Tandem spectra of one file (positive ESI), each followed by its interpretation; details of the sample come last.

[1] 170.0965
m=55.935 i=1, m=65.039 i=1, m=80.930 i=1, m=86.956 i=1, m=86.964 i=1, m=87.956 i=5, m=92.050 i=15 "C6H6N+ loss of C6H6", m=93.058 i=23 "C6H7N+•", m=94.884 i=1, m=113.879 i=1, m=119.030 i=1, m=128.951 i=5, m=146.961 i=1, m=147.025 i=1, m=153.070 i=1 "C12H9+ loss of NH3", m=170.096 i=100 "C12H12N+ precursor"
Call: Composition C12H12N+; not identified further. Class: Benzene and substituted derivatives. RT = 442 s

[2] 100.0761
m=55.019 i=8 "C3H3O+ loss of C2H7N", m=55.055 i=37 "C4H7+ loss of CH3NO", m=56.050 i=6 "C3H6N+ loss of C2H4O", m=57.045 i=1, m=57.071 i=18 "C4H9+ loss of HNCO", m=58.029 i=2 "C2H4NO+ loss of C3H6", m=58.066 i=3 "C3H8N+ loss of C2H2O", m=58.961 i=2, m=72.045 i=7 "C3H6NO+ loss of C2H4", m=72.081 i=9 "C4H10N+ loss of CO", m=73.044 i=1, m=82.029 i=3, m=82.066 i=5 "C5H8N+ loss of H2O", m=83.013 i=17, m=83.024 i=3, m=83.050 i=21 "C5H7O+ loss of NH3", m=83.086 i=12, m=100.076 i=100 "C5H10NO+ precursor"
Call: Composition C5H10NO+; not identified further. RT = 303 s

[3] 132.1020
m=69.070 i=5 "C5H9+ loss of CH5NO2", m=78.998 i=2, m=80.993 i=3, m=86.097 i=100 "C5H12N+ loss of CH2O2", m=97.008 i=6, m=99.004 i=31, m=104.009 i=3, m=122.019 i=60, m=132.102 i=3 "C6H14NO2+ precursor"
Call: Ion C6H14NO2+, likely [M+H]+ of C6H13NO2; structure open. Class: Carboxylic acids and derivatives. RT = 369 s.
Ranked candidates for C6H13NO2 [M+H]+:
- Leucine, CC(C)CC(N)C(=O)O 30%
- Isoleucine, CCC(C)C(N)C(=O)O 13%
- Norleucine, CCCCC(N)C(=O)O 3%
- something else 54%

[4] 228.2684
m=55.935 i=2, m=56.965 i=3, m=57.071 i=45 "C4H9+", m=60.045 i=7, m=67.055 i=2, m=69.070 i=2, m=71.086 i=25 "C5H11+", m=72.003 i=1, m=81.070 i=4, m=84.960 i=6, m=85.101 i=18 "C6H13+", m=95.086 i=8, m=109.101 i=2, m=146.961 i=1, m=163.940 i=3, m=175.147 i=4, m=186.956 i=7, m=222.944 i=2, m=228.268 i=100 "C15H34N+ precursor"
Call: Composition C15H34N+; not identified further. Class: Organonitrogen compounds. RT = 375 s

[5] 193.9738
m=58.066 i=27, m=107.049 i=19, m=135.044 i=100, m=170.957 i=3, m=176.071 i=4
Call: Not annotated. RT = 429 s

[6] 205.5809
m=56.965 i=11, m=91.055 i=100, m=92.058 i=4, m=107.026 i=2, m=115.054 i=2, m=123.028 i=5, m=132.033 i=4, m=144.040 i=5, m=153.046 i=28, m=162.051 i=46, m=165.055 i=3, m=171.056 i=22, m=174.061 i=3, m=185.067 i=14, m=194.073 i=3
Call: Unknown. RT = 390 s

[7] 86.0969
m=57.058 i=2, m=58.066 i=8 "C3H8N+ loss of C2H4", m=69.034 i=11, m=69.071 i=19 "C5H9+ loss of NH3", m=86.097 i=100 "C5H12N+ precursor"
Call: Composition C5H12N+; not identified further. Possibly formed in the source. RT = 456 s

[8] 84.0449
m=56.050 i=25 "C3H6N+ loss of CO", m=67.055 i=1, m=84.045 i=100 "C4H6NO+ precursor"
Call: Composition C4H6NO+; not identified further. Possibly formed in the source. RT = 453 s

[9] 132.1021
m=69.070 i=7 "C5H9+ loss of CH5NO2", m=86.097 i=100 "C5H12N+ loss of CH2O2", m=91.055 i=2, m=97.008 i=2, m=99.004 i=12, m=122.019 i=26, m=132.102 i=3 "C6H14NO2+ precursor"
Call: Ion C6H14NO2+, likely [M+H]+ of C6H13NO2; structure open. Class: Carboxylic acids and derivatives. RT = 412 s.
Ranked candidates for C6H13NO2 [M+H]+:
- Leucine, CC(C)CC(N)C(=O)O 30%
- Isoleucine, CCC(C)C(N)C(=O)O 13%
- Norleucine, CCCCC(N)C(=O)O 3%
- something else 54%

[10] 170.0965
m=55.935 i=1, m=57.071 i=1, m=80.922 i=1, m=84.960 i=1, m=86.965 i=1, m=87.956 i=7, m=92.050 i=17 "C6H6N+ loss of C6H6", m=93.058 i=21 "C6H7N+•", m=124.076 i=1, m=128.951 i=6, m=128.982 i=1, m=146.961 i=3, m=153.070 i=1 "C12H9+ loss of NH3", m=163.192 i=1, m=170.096 i=100 "C12H12N+ precursor"
Call: Composition C12H12N+; not identified further. RT = 426 s

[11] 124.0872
m=80.050 i=1 "C5H6N+ loss of CH4N2", m=83.061 i=10 "C4H7N2+ loss of C2H3N", m=96.045 i=4, m=101.026 i=1, m=107.060 i=4 "C6H7N2+ loss of NH3", m=124.087 i=100 "C6H10N3+ precursor"
Call: Composition C6H10N3+; not identified further. RT = 309 s

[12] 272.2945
m=56.966 i=1, m=57.071 i=21 "C4H9+", m=62.061 i=19 "C2H8NO+", m=71.086 i=16 "C5H11+", m=84.960 i=4, m=85.102 i=7 "C6H13+", m=105.034 i=1, m=192.910 i=1, m=248.901 i=1, m=254.248 i=1, m=272.294 i=100 "C17H38NO+ precursor"
Call: Ion C17H38NO+, likely [M+H]+ of C17H37NO; structure open. RT = 354 s.
Ranked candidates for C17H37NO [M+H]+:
- CCCCCCCCCCCCCC(C)NCCO (in silico) 12%
- 2-pentadecoxyethanamine, CCCCCCCCCCCCCCCOCCN 10%
- something else 78%

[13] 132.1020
m=69.071 i=5 "C5H9+ loss of CH5NO2", m=86.097 i=100 "C5H12N+ loss of CH2O2", m=97.008 i=6, m=99.004 i=21, m=122.019 i=44, m=132.101 i=3 "C6H14NO2+ precursor"
Call: Ion C6H14NO2+, likely [M+H]+ of C6H13NO2; structure open. Class: Carboxylic acids and derivatives. RT = 391 s.
Ranked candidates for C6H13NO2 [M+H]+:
- Leucine, CC(C)CC(N)C(=O)O 30%
- Isoleucine, CCC(C)C(N)C(=O)O 13%
- Norleucine, CCCCC(N)C(=O)O 3%
- something else 54%

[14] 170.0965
m=55.935 i=1, m=56.965 i=1, m=65.039 i=1, m=84.960 i=1, m=86.956 i=3, m=86.964 i=1, m=87.956 i=11, m=88.953 i=1, m=88.968 i=1, m=92.050 i=16 "C6H6N+ loss of C6H6", m=93.058 i=24 "C6H7N+•", m=105.967 i=1, m=120.022 i=1, m=124.113 i=1, m=128.951 i=8, m=146.961 i=4, m=146.993 i=1, m=147.025 i=1, m=152.082 i=1, m=153.070 i=1 "C12H9+ loss of NH3", m=170.096 i=100 "C12H12N+ precursor"
Call: Composition C12H12N+; not identified further. RT = 386 s

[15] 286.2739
m=57.071 i=24 "C4H9+", m=58.066 i=12 "C3H8N+", m=71.086 i=13 "C5H11+", m=84.960 i=4, m=85.102 i=8 "C6H13+", m=86.060 i=62 "C4H8NO+", m=100.076 i=28 "C5H10NO+", m=104.071 i=4 "C4H10NO2+", m=118.087 i=5 "C5H12NO2+", m=234.932 i=3, m=244.937 i=2, m=252.944 i=12, m=262.928 i=26, m=268.263 i=100 "C17H34NO+ loss of H2O", m=280.937 i=8, m=286.274 i=92 "C17H36NO2+ precursor"
Call: Ion C17H36NO2+, likely [M+H]+ of C17H35NO2; structure open. RT = 326 s

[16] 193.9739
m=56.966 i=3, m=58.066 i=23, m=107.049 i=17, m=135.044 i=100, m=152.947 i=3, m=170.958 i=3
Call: No confident match or formula. RT = 342 s

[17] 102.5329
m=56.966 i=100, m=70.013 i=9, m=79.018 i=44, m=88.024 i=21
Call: No confident match or formula. RT = 333 s

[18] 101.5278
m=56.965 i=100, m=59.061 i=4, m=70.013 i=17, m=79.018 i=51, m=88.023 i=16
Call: Unassigned. RT = 373 s

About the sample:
MS platform: Q Exactive Plus
Study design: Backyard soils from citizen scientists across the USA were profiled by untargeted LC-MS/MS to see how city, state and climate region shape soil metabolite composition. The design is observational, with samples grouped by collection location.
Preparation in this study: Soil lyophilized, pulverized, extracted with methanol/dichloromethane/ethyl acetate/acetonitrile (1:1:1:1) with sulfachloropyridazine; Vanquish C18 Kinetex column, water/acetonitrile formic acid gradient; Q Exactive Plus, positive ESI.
Setting: city
Material: backyard soil
Extract: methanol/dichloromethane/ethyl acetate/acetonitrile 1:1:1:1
State: NJ
Method: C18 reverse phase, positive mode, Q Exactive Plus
Data set: Universtiy of Oklahoma USA soils 2019
Tags: soil, citizen science
